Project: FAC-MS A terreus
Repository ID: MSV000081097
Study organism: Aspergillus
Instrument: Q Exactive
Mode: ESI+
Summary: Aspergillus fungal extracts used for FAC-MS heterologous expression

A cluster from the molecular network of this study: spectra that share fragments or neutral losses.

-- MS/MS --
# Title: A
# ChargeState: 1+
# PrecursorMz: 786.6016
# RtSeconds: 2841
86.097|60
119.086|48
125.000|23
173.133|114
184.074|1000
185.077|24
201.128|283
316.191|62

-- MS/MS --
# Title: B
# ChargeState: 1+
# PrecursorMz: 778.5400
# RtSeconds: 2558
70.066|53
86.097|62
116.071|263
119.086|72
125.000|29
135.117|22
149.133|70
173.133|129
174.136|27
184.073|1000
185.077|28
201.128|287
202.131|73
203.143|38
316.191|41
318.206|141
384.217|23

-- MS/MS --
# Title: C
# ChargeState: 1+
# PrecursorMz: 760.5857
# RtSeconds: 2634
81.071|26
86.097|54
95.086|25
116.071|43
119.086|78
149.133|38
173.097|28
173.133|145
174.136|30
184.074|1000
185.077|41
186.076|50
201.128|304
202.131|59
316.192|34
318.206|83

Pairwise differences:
A - C: 26.016 (+C2H2)
A - B: 8.062 (+H8)

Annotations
A: phosphatidylcholine; PC 36:2; C44H84NO8P; [M+H]+. Sum composition; the individual chains are not resolved.
C: Fragments: 201.128 C14H17O+, 184.074 C5H15NO4P+, 119.086 C9H11+, 116.071 C5H10NO2+, 86.097 C5H12N+. phosphatidylcholine; PC 34:1; C42H82NO8P; [M+H]+.
B: Level 3: PC 36:6 | C44H76NO8P | [M+H]+.
